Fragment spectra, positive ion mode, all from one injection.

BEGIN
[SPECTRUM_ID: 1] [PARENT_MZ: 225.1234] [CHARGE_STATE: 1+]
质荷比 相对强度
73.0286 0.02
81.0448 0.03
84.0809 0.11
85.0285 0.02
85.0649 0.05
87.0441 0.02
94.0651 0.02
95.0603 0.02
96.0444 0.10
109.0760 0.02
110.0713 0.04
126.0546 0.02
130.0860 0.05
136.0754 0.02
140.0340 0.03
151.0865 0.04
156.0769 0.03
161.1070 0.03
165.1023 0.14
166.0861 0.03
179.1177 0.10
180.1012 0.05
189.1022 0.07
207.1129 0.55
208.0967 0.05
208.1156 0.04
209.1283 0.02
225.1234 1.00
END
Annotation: Ion C11H17N2O3+, likely [M+H]+ of C11H16N2O3; structure open. Estimated probability 0.84. Elutes at 0.4 min.
Annotated peaks: 225.1234: C11H17N2O3+ precursor | 208.0967: C11H14NO3+ (NH3 lost) | 207.1129: C11H15N2O2+ (H2O lost) | 189.1022: C11H13N2O+ (2 H2O lost) | 180.1012: C10H14NO2+ (CH3NO lost) | 179.1177: C10H15N2O+ (CH2O2 lost) | 166.0861: C9H12NO2+ (C2H5NO lost) | 165.1023: C9H13N2O+ (C2H4O2 lost) | 161.1070: C10H13N2+ (CH2O2 + H2O lost) | 151.0865: C8H11N2O+ (C3H6O2 lost) | 140.0340: C6H6NO3+ (C5H11N lost) | 130.0860: C6H12NO2+ (C5H5NO lost) | 96.0444: C5H6NO+ | 95.0603: C5H7N2+ | 87.0441: C4H7O2+ | 85.0649: C5H9O+ | 85.0285: C4H5O2+ | 84.0809: C5H10N+ | 81.0448: C4H5N2+

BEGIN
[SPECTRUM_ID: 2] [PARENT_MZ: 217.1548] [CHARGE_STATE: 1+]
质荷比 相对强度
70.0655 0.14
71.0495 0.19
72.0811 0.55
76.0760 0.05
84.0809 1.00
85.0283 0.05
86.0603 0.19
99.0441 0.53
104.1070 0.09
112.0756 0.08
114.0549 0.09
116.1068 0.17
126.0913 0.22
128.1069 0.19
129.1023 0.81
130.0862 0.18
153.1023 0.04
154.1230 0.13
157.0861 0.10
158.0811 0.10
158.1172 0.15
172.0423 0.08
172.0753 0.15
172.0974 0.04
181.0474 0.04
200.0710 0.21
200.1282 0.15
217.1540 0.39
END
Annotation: Ion C10H21N2O3+, likely [M+H]+ of C10H20N2O3; structure open. Class: Carboxylic acids and derivatives. Estimated probability 0.91. Elutes at 0.5 min.
Structure candidates for C10H20N2O3 [M+H]+, most likely first: ethyl (2S)-2-acetamido-6-aminohexanoate, CCOC(=O)C(CCCCN)NC(C)=O: 0.15 | Lys-C4:0, CCCC(=O)NC(CCCCN)C(=O)O: 0.04 | none of these: 0.81
Annotated peaks: 217.1540: C10H21N2O3+ precursor | 200.1282: C10H18NO3+ (NH3 lost) | 172.0974: C8H14NO3+ (C2H7N lost) | 158.1172: C8H16NO2+ (C2H5NO lost) | 158.0811: C7H12NO3+ (C3H9N lost) | 157.0861: C8H13O3+ (C2H8N2 lost) | 154.1230: C9H16NO+ (CH5NO2 lost) | 153.1023: C8H13N2O+ (C2H8O2 lost) | 130.0862: C6H12NO2+ (C4H9NO lost) | 129.1023: C6H13N2O+ (C4H8O2 lost) | 128.1069: C7H14NO+ (C3H7NO2 lost) | 126.0913: C7H12NO+ (C3H9NO2 lost) | 116.1068: C6H14NO+ | 114.0549: C5H8NO2+ | 112.0756: C6H10NO+ | 104.1070: C5H14NO+ | 99.0441: C5H7O2+ | 86.0603: C4H8NO+ | 85.0283: C4H5O2+ | 84.0809: C5H10N+ | 76.0760: C3H10NO+ | 72.0811: C4H10N+ | 71.0495: C4H7O+ | 70.0655: C4H8N+

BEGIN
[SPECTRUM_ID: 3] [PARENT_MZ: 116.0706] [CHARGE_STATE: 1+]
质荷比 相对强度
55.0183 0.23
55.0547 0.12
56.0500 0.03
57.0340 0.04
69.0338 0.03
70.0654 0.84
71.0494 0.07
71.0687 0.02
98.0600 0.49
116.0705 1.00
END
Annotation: The ion is C5H10NO2+. Estimated probability 1.00. Elutes at 0.3 min.
Annotated peaks: 116.0705: C5H10NO2+ precursor | 98.0600: C5H8NO+ (H2O lost) | 71.0494: C4H7O+ (CH3NO lost) | 70.0654: C4H8N+ (CH2O2 lost) | 57.0340: C3H5O+ (C2H5NO lost) | 55.0547: C4H7+ (CH3NO2 lost) | 55.0183: C3H3O+ (C2H7NO lost)

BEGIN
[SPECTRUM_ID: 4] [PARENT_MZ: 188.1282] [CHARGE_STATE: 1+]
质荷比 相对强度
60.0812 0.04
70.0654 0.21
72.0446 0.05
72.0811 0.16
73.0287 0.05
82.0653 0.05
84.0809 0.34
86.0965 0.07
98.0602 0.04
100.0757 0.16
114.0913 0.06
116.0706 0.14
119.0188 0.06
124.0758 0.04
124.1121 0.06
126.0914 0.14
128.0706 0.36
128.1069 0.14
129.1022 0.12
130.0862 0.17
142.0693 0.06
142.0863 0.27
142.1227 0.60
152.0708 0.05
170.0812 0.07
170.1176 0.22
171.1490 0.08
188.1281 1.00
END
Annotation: Ion C9H18NO3+, likely [M+H]+ of C9H17NO3; structure open. Estimated probability 0.78. Elutes at 0.3 min.
Annotated peaks: 188.1281: C9H18NO3+ precursor | 170.1176: C9H16NO2+ (H2O lost) | 142.1227: C8H16NO+ (CH2O2 lost) | 142.0863: C7H12NO2+ (C2H6O lost) | 130.0862: C6H12NO2+ (C3H6O lost) | 128.1069: C7H14NO+ (C2H4O2 lost) | 128.0706: C6H10NO2+ (C3H8O lost) | 126.0914: C7H12NO+ (C2H6O2 lost) | 124.1121: C8H14N+ (CH2O2 + H2O lost) | 124.0758: C7H10NO+ (C2H8O2 lost) | 116.0706: C5H10NO2+ (C4H8O lost) | 114.0913: C6H12NO+ (C3H6O2 lost) | 100.0757: C5H10NO+ (C4H8O2 lost) | 98.0602: C5H8NO+ (C4H10O2 lost) | 86.0965: C5H12N+ | 84.0809: C5H10N+ | 82.0653: C5H8N+ | 73.0287: C3H5O2+ | 72.0811: C4H10N+ | 72.0446: C3H6NO+ | 70.0654: C4H8N+ | 60.0812: C3H10N+

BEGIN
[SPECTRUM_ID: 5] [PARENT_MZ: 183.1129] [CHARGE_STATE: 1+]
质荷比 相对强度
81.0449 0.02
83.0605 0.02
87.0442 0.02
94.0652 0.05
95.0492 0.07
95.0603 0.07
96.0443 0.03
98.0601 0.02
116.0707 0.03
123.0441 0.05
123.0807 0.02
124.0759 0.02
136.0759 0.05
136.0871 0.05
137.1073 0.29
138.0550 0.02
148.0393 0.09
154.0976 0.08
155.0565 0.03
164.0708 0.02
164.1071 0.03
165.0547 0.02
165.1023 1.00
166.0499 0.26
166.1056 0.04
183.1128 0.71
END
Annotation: Ion C9H15N2O2+, likely [M+H]+ of C9H14N2O2; structure open. Estimated probability 0.81. Elutes at 0.4 min.
Annotated peaks: 183.1128: C9H15N2O2+ precursor | 165.1023: C9H13N2O+ (H2O lost) | 137.1073: C8H13N2+ (CH2O2 lost) | 136.0759: C8H10NO+ (CH5NO lost) | 123.0441: C7H7O2+ (C2H8N2 lost) | 95.0603: C5H7N2+ (C4H8O2 lost) | 95.0492: C6H7O+ (C3H8N2O lost) | 94.0652: C6H8N+ (C3H7NO2 lost)

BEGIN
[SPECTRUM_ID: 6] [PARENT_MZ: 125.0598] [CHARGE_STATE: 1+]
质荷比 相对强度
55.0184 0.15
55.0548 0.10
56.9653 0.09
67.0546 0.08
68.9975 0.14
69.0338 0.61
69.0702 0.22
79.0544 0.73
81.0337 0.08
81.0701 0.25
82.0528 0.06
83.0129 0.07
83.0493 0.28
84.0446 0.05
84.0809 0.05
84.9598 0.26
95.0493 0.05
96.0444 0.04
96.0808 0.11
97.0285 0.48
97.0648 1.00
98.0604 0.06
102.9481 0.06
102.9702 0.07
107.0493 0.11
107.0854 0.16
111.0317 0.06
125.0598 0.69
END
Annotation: The ion is C7H9O2+. Estimated probability 0.99. Elutes at 0.5 min.
Annotated peaks: 125.0598: C7H9O2+ precursor | 107.0493: C7H7O+ (H2O lost) | 97.0648: C6H9O+ (CO lost) | 97.0285: C5H5O2+ (C2H4 lost) | 95.0493: C6H7O+ (CH2O lost) | 83.0493: C5H7O+ (C2H2O lost) | 83.0129: C4H3O2+ (C3H6 lost) | 81.0701: C6H9+ (CO2 lost) | 81.0337: C5H5O+ (C2H4O lost) | 79.0544: C6H7+ (CH2O2 lost) | 69.0702: C5H9+ (C2O2 lost) | 69.0338: C4H5O+ (C3H4O lost) | 68.9975: C3HO2+ (C4H8 lost) | 67.0546: C5H7+ (C2H2O2 lost) | 55.0548: C4H7+ (C3H2O2 lost) | 55.0184: C3H3O+ (C4H6O lost)

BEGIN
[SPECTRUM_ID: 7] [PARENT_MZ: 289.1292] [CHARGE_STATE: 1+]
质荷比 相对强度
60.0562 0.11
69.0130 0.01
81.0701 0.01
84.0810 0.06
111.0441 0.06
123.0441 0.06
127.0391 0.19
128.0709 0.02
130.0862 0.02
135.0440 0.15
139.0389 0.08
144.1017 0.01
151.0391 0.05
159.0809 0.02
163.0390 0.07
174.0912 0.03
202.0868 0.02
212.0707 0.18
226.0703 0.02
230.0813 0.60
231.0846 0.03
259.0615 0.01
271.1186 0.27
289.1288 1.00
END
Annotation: Tentative composition C14H17N4O3+. Estimated probability 0.63. Elutes at 0.6 min.
Annotated peaks: 289.1288: C14H17N4O3+ precursor | 271.1186: C14H15N4O2+ (H2O lost) | 230.0813: C13H12NO3+ (CH5N3 lost) | 212.0707: C13H10NO2+ (CH7N3O lost) | 174.0912: C11H12NO+ | 163.0390: C9H7O3+ | 151.0391: C8H7O3+ | 139.0389: C7H7O3+ | 135.0440: C8H7O2+ | 127.0391: C6H7O3+ | 123.0441: C7H7O2+ | 111.0441: C6H7O2+ | 84.0810: C5H10N+

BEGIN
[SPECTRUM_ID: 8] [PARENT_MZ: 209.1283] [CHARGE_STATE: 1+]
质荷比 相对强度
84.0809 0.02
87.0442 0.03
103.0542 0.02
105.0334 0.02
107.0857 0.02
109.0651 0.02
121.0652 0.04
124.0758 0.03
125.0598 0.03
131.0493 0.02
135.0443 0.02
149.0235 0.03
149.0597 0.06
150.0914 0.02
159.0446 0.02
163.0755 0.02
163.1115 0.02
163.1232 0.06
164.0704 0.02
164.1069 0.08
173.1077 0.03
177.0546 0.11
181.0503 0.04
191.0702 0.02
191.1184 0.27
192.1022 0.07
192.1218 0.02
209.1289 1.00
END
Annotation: The ion is C11H17N2O2+. Estimated probability 0.95. Elutes at 0.6 min.
Annotated peaks: 209.1289: C11H17N2O2+ precursor | 192.1022: C11H14NO2+ (NH3 lost) | 191.1184: C11H15N2O+ (H2O lost) | 173.1077: C11H13N2+ (2 H2O lost) | 164.1069: C10H14NO+ (CH3NO lost) | 164.0704: C9H10NO2+ (C2H7N lost) | 163.1232: C10H15N2+ (CH2O2 lost) | 163.0755: C10H11O2+ (CH6N2 lost) | 150.0914: C9H12NO+ (C2H5NO lost) | 149.0597: C9H9O2+ (C2H8N2 lost) | 135.0443: C8H7O2+ (C3H10N2 lost) | 131.0493: C9H7O+ (C2H10N2O lost) | 125.0598: C7H9O2+ (C4H8N2 lost) | 124.0758: C7H10NO+ (C4H7NO lost) | 121.0652: C8H9O+ (C3H8N2O lost) | 109.0651: C7H9O+ | 107.0857: C8H11+ | 105.0334: C7H5O+ | 103.0542: C8H7+ | 87.0442: C4H7O2+ | 84.0809: C5H10N+

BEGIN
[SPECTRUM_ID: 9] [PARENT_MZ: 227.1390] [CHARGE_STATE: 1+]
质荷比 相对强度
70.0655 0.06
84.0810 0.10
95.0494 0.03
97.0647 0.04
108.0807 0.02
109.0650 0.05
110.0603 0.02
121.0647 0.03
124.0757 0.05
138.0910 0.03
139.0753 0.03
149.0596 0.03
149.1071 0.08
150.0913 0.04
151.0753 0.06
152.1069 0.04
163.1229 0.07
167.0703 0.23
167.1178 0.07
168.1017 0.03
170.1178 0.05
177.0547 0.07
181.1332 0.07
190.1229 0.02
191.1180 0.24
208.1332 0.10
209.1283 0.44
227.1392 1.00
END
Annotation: Ion C11H19N2O3+, likely [M+H]+ of C11H18N2O3; structure open. Estimated probability 0.79. Elutes at 0.5 min.
Annotated peaks: 227.1392: C11H19N2O3+ precursor | 209.1283: C11H17N2O2+ (H2O lost) | 191.1180: C11H15N2O+ (2 H2O lost) | 181.1332: C10H17N2O+ (CH2O2 lost) | 170.1178: C9H16NO2+ (C2H3NO lost) | 168.1017: C9H14NO2+ (C2H5NO lost) | 167.1178: C9H15N2O+ (C2H4O2 lost) | 167.0703: C9H11O3+ (C2H8N2 lost) | 163.1229: C10H15N2+ (CH2O2 + H2O lost) | 152.1069: C9H14NO+ (C2H5NO2 lost) | 151.0753: C9H11O2+ (C2H8N2O lost) | 150.0913: C9H12NO+ (C2H7NO2 lost) | 149.0596: C9H9O2+ (C2H10N2O lost) | 139.0753: C8H11O2+ (C3H8N2O lost) | 138.0910: C8H12NO+ (C3H7NO2 lost) | 124.0757: C7H10NO+ | 121.0647: C8H9O+ | 110.0603: C6H8NO+ | 109.0650: C7H9O+ | 108.0807: C7H10N+ | 97.0647: C6H9O+ | 95.0494: C6H7O+ | 84.0810: C5H10N+ | 70.0655: C4H8N+

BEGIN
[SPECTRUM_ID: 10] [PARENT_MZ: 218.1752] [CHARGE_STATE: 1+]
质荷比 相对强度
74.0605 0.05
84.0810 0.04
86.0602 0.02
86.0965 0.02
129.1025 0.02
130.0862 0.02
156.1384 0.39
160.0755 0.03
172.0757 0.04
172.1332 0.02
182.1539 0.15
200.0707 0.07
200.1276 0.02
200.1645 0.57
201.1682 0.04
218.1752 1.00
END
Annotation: Ion C11H24NO3+, likely [M+H]+ of C11H23NO3; structure open. Estimated probability 0.94. Elutes at 0.5 min.
Annotated peaks: 218.1752: C11H24NO3+ precursor | 200.1645: C11H22NO2+ (H2O lost) | 182.1539: C11H20NO+ (2 H2O lost) | 172.1332: C9H18NO2+ (C2H6O lost) | 156.1384: C9H18NO+ (C2H6O2 lost) | 86.0965: C5H12N+ | 84.0810: C5H10N+ | 74.0605: C3H8NO+

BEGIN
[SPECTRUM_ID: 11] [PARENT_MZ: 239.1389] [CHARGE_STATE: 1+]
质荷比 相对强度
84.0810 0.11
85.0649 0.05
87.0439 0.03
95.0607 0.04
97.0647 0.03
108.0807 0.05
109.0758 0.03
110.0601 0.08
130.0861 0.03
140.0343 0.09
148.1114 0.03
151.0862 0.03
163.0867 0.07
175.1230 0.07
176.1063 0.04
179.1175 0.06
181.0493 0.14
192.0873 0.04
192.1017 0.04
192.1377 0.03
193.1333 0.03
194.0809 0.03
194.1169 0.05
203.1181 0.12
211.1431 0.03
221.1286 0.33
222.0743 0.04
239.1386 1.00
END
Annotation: The ion is C12H19N2O3+. Estimated probability 0.93. Elutes at 0.5 min.
Annotated peaks: 239.1386: C12H19N2O3+ precursor | 221.1286: C12H17N2O2+ (H2O lost) | 203.1181: C12H15N2O+ (2 H2O lost) | 194.1169: C11H16NO2+ (CH3NO lost) | 194.0809: C10H12NO3+ (C2H7N lost) | 193.1333: C11H17N2O+ (CH2O2 lost) | 192.1017: C11H14NO2+ (CH5NO lost) | 179.1175: C10H15N2O+ (C2H4O2 lost) | 176.1063: C11H14NO+ (CH5NO2 lost) | 175.1230: C11H15N2+ (CH2O2 + H2O lost) | 163.0867: C9H11N2O+ (C3H8O2 lost) | 151.0862: C8H11N2O+ (C4H8O2 lost) | 148.1114: C10H14N+ (C2H5NO3 lost) | 140.0343: C6H6NO3+ (C6H13N lost) | 130.0861: C6H12NO2+ | 110.0601: C6H8NO+ | 109.0758: C6H9N2+ | 108.0807: C7H10N+ | 97.0647: C6H9O+ | 95.0607: C5H7N2+ | 87.0439: C4H7O2+ | 85.0649: C5H9O+ | 84.0810: C5H10N+

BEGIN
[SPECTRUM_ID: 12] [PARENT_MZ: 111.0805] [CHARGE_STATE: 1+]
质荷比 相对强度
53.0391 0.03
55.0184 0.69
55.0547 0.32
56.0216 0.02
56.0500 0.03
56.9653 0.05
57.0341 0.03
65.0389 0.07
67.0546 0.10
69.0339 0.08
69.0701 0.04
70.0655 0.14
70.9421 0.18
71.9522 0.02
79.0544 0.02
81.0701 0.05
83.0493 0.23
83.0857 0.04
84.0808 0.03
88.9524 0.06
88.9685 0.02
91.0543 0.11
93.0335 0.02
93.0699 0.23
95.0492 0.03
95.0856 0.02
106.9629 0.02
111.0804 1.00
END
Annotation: The ion is best explained as C7H11O+. Elutes at 0.5 min.
Annotated peaks: 111.0804: C7H11O+ precursor | 93.0699: C7H9+ (H2O lost) | 83.0857: C6H11+ (CO lost) | 83.0493: C5H7O+ (C2H4 lost) | 81.0701: C6H9+ (CH2O lost) | 69.0701: C5H9+ (C2H2O lost) | 69.0339: C4H5O+ (C3H6 lost) | 67.0546: C5H7+ (C2H4O lost) | 65.0389: C5H5+ (C2H6O lost) | 57.0341: C3H5O+ (C4H6 lost) | 55.0547: C4H7+ (C3H4O lost) | 55.0184: C3H3O+ (C4H8 lost) | 53.0391: C4H5+ (C3H6O lost)

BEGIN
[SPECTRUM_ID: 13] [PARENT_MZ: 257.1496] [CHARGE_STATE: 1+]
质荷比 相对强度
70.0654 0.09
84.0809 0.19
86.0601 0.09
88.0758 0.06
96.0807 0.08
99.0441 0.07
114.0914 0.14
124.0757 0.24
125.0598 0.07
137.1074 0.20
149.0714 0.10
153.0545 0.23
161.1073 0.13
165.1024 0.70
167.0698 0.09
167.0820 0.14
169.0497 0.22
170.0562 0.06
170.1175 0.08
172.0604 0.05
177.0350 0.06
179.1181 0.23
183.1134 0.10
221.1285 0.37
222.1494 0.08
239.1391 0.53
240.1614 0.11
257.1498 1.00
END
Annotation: The ion is C12H21N2O4+. This ion alone may not settle the call. Estimated probability 0.94. Elutes at 0.5 min.
Annotated peaks: 257.1498: C12H21N2O4+ precursor | 239.1391: C12H19N2O3+ (H2O lost) | 221.1285: C12H17N2O2+ (2 H2O lost) | 183.1134: C9H15N2O2+ (C3H6O2 lost) | 179.1181: C10H15N2O+ (C2H6O3 lost) | 172.0604: C7H10NO4+ (C5H11N lost) | 170.1175: C9H16NO2+ (C3H5NO2 lost) | 169.0497: C8H9O4+ (C4H12N2 lost) | 167.0820: C8H11N2O2+ (C4H10O2 lost) | 167.0698: C9H11O3+ (C3H10N2O lost) | 165.1024: C9H13N2O+ (C3H8O3 lost) | 161.1073: C10H13N2+ (C2H8O4 lost) | 153.0545: C8H9O3+ | 137.1074: C8H13N2+ | 125.0598: C7H9O2+ | 124.0757: C7H10NO+ | 114.0914: C6H12NO+ | 99.0441: C5H7O2+ | 96.0807: C6H10N+ | 88.0758: C4H10NO+ | 86.0601: C4H8NO+ | 84.0809: C5H10N+ | 70.0654: C4H8N+

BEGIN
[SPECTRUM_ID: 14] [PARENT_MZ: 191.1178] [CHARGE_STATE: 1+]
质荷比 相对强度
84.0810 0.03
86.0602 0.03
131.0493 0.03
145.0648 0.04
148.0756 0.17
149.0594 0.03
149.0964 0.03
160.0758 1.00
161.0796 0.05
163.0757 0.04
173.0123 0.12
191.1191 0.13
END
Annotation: The ion is C11H15N2O+. Class: Indoles and derivatives. Estimated probability 1.00. Elutes at 0.5 min.
Annotated peaks: 191.1191: C11H15N2O+ precursor | 160.0758: C10H10NO+ (CH5N lost) | 148.0756: C9H10NO+ (C2H5N lost)

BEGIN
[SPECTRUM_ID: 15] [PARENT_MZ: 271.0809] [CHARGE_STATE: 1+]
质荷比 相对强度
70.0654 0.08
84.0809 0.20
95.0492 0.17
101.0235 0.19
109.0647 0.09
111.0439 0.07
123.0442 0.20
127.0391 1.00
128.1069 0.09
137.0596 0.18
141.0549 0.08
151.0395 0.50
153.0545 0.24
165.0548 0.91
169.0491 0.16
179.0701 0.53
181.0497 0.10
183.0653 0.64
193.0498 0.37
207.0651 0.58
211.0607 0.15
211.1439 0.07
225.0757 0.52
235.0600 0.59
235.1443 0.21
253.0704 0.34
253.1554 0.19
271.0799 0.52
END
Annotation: C12H15O7+ fits the precursor and fragments; [M+H]+ of C12H14O7. Structure not assigned. Elutes at 0.6 min.
Annotated peaks: 271.0799: C12H15O7+ precursor | 253.0704: C12H13O6+ (H2O lost) | 235.0600: C12H11O5+ (2 H2O lost) | 225.0757: C11H13O5+ (CH2O2 lost) | 211.0607: C10H11O5+ (C2H4O2 lost) | 207.0651: C11H11O4+ (CH2O2 + H2O lost) | 193.0498: C10H9O4+ (C2H6O3 lost) | 183.0653: C9H11O4+ (C3H4O3 lost) | 181.0497: C9H9O4+ (C3H6O3 lost) | 179.0701: C10H11O3+ (C2H4O4 lost) | 169.0491: C8H9O4+ | 165.0548: C9H9O3+ | 153.0545: C8H9O3+ | 151.0395: C8H7O3+ | 141.0549: C7H9O3+ | 137.0596: C8H9O2+ | 127.0391: C6H7O3+ | 123.0442: C7H7O2+ | 111.0439: C6H7O2+ | 109.0647: C7H9O+ | 101.0235: C4H5O3+ | 95.0492: C6H7O+

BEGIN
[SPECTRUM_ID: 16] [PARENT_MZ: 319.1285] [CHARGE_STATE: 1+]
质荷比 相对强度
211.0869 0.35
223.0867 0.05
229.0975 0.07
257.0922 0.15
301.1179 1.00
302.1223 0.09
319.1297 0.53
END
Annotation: Tentative composition C16H19N2O5+. Estimated probability 0.81. Elutes at 0.6 min.
Structure candidates for C16H18N2O5 [M+H]+, most likely first: OCc1cc2c([nH]c3ccccc32)c(C(O)C(O)C(O)CO)n1: 0.06 | 1-(1H-perimidin-2-yl)pentane-1,2,3,4,5-pentol, OCC(O)C(O)C(O)C(O)C1=Nc2cccc3cccc(c23)N1: 0.05 | none of these: 0.89
Annotated peaks: 319.1297: C16H19N2O5+ precursor | 301.1179: C16H17N2O4+ (H2O lost) | 257.0922: C14H13N2O3+ (C2H6O2 lost) | 229.0975: C13H13N2O2+ (C3H6O3 lost) | 223.0867: C14H11N2O+ (C2H8O4 lost) | 211.0869: C13H11N2O+

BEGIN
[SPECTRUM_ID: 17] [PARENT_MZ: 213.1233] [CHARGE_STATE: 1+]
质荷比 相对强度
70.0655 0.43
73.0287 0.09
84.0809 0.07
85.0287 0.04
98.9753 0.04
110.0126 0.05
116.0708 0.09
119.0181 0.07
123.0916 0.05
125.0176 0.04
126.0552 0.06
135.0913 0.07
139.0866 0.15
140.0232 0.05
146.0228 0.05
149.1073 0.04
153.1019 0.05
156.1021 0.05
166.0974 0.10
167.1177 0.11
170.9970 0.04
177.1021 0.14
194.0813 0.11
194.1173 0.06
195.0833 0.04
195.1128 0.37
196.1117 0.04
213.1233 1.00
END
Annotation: The ion is C10H17N2O3+. Class: Carboxylic acids and derivatives. Estimated probability 1.00. Elutes at 0.4 min.
Annotated peaks: 213.1233: C10H17N2O3+ precursor | 195.1128: C10H15N2O2+ (H2O lost) | 177.1021: C10H13N2O+ (2 H2O lost) | 167.1177: C9H15N2O+ (CH2O2 lost) | 156.1021: C8H14NO2+ (C2H3NO lost) | 153.1019: C8H13N2O+ (C2H4O2 lost) | 139.0866: C7H11N2O+ (C3H6O2 lost) | 126.0552: C6H8NO2+ (C4H9NO lost) | 116.0708: C5H10NO2+ (C5H7NO lost) | 85.0287: C4H5O2+ | 84.0809: C5H10N+ | 73.0287: C3H5O2+ | 70.0655: C4H8N+

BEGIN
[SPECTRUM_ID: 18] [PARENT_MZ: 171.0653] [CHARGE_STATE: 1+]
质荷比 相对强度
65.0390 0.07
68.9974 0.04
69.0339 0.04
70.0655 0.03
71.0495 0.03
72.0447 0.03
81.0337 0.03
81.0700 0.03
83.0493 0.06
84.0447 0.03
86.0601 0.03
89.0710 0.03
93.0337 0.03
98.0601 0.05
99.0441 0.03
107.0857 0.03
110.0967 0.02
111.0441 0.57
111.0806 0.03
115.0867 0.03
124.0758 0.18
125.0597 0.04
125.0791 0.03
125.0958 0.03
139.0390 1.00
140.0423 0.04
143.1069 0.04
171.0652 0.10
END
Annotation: Ion C8H11O4+, likely [M+H]+ of C8H10O4; structure open. Estimated probability 0.92. Elutes at 0.5 min.
Annotated peaks: 171.0652: C8H11O4+ precursor | 139.0390: C7H7O3+ (CH4O lost) | 125.0597: C7H9O2+ (CH2O2 lost) | 111.0441: C6H7O2+ (C2H4O2 lost) | 83.0493: C5H7O+ (C3H4O3 lost) | 69.0339: C4H5O+ | 65.0390: C5H5+

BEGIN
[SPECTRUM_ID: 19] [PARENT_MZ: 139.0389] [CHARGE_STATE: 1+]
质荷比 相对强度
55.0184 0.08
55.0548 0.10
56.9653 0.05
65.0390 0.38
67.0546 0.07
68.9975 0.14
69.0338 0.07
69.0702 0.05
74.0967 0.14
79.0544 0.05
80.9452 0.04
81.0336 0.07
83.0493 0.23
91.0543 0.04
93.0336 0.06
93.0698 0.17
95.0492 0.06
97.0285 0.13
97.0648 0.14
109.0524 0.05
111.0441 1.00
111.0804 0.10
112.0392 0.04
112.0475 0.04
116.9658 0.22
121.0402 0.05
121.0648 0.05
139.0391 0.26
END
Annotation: The ion is C7H7O3+. Estimated probability 1.00. Elutes at 0.6 min.
Annotated peaks: 139.0391: C7H7O3+ precursor | 111.0441: C6H7O2+ (CO lost) | 97.0285: C5H5O2+ (C2H2O lost) | 95.0492: C6H7O+ (CO2 lost) | 93.0336: C6H5O+ (CH2O2 lost) | 83.0493: C5H7O+ (C2O2 lost) | 81.0336: C5H5O+ (C2H2O2 lost) | 69.0338: C4H5O+ (C3H2O2 lost) | 68.9975: C3HO2+ (C4H6O lost) | 67.0546: C5H7+ (C2O3 lost) | 65.0390: C5H5+ (C2H2O3 lost) | 55.0548: C4H7+ (C3O3 lost) | 55.0184: C3H3O+ (C4H4O2 lost)

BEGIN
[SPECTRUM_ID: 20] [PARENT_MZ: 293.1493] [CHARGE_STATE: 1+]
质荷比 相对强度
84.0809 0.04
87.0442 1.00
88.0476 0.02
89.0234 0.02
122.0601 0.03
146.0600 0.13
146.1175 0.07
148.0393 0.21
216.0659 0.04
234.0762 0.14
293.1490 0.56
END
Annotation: Ion C15H21N2O4+, likely [M]+ of C15H21N2O4; structure open. Estimated probability 0.88. Elutes at 0.5 min.
Structure candidates for C15H21N2O4 [M]+, most likely first: C[N+](C)(C)CCOC(=O)CC1(O)C(=O)Nc2ccccc21 (in silico): 0.23 | none of these: 0.77
Annotated peaks: 293.1490: C15H21N2O4+ precursor | 234.0762: C12H12NO4+ (C3H9N lost) | 216.0659: C12H10NO3+ (C3H11NO lost) | 148.0393: C8H6NO2+ | 146.1175: C7H16NO2+ | 146.0600: C9H8NO+ | 87.0442: C4H7O2+

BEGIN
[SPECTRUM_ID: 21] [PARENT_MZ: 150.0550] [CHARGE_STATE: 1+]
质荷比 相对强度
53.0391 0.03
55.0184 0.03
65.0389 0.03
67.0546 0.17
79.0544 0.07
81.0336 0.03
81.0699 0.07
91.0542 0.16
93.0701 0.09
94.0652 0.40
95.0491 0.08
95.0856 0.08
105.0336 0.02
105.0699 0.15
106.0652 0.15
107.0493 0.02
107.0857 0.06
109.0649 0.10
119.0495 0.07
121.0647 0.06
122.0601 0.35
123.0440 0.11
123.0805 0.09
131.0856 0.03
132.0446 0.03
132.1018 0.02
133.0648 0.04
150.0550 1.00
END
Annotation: The ion is C8H8NO2+. Estimated probability 1.00. Elutes at 0.6 min.
Structure candidates for C8H9NO3 [M+H-H2O]+, most likely first: Pyridoxal, Cc1ncc(CO)c(C=O)c1O: 0.13 | none of these: 0.87
Annotated peaks: 150.0550: C8H8NO2+ precursor | 132.0446: C8H6NO+ (H2O lost) | 123.0440: C7H7O2+ (HCN lost) | 122.0601: C7H8NO+ (CO lost) | 107.0493: C7H7O+ (HNCO lost) | 106.0652: C7H8N+ (CO2 lost) | 105.0336: C7H5O+ (CH3NO lost) | 95.0491: C6H7O+ (C2HNO lost) | 94.0652: C6H8N+ (C2O2 lost) | 91.0542: C7H7+ (CHNO2 lost) | 81.0336: C5H5O+ (C3H3NO lost) | 79.0544: C6H7+ (C2HNO2 lost) | 67.0546: C5H7+ (C3HNO2 lost) | 65.0389: C5H5+ (C3H3NO2 lost) | 55.0184: C3H3O+ (C5H5NO lost) | 53.0391: C4H5+ (C4H3NO2 lost)

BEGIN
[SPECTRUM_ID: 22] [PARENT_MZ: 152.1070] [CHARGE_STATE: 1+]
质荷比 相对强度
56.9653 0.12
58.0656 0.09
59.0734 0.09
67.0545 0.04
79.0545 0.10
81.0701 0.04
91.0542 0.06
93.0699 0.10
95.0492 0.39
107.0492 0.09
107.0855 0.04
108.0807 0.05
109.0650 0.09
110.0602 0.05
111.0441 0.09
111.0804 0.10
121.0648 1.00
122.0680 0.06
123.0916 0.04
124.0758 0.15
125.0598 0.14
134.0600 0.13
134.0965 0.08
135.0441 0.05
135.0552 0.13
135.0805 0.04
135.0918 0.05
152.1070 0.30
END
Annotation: Ion C9H14NO+, likely [M+H]+ of C9H13NO; structure open. Estimated probability 0.93. Elutes at 0.4 min.
Structure candidates for C9H13NO [M+H]+, most likely first: N-Methyltyramine, CNCCc1ccc(O)cc1: 0.10 | none of these: 0.90
Annotated peaks: 152.1070: C9H14NO+ precursor | 134.0965: C9H12N+ (H2O lost) | 124.0758: C7H10NO+ (C2H4 lost) | 121.0648: C8H9O+ (CH5N lost) | 111.0804: C7H11O+ (C2H3N lost) | 110.0602: C6H8NO+ (C3H6 lost) | 109.0650: C7H9O+ (C2H5N lost) | 108.0807: C7H10N+ (C2H4O lost) | 107.0855: C8H11+ (CH3NO lost) | 107.0492: C7H7O+ (C2H7N lost) | 95.0492: C6H7O+ (C3H7N lost) | 93.0699: C7H9+ (C2H5NO lost) | 91.0542: C7H7+ (C2H7NO lost) | 81.0701: C6H9+ (C3H5NO lost) | 79.0545: C6H7+ (C3H7NO lost) | 58.0656: C3H8N+ (C6H6O lost)

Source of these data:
Sample origin: Homo sapiens
MS platform: Q Exactive
Study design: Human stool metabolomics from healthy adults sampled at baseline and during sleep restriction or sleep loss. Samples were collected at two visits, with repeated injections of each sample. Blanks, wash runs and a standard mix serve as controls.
Treatment: sleep restriction/sleep loss
Method: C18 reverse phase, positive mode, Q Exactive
Material: stool
Extract: ethanol-water (9:1)
Time: visit 1
Data set: ONR Primary - Stool
Tags: metabolomics, GNPS, Humans, Sleep
Repository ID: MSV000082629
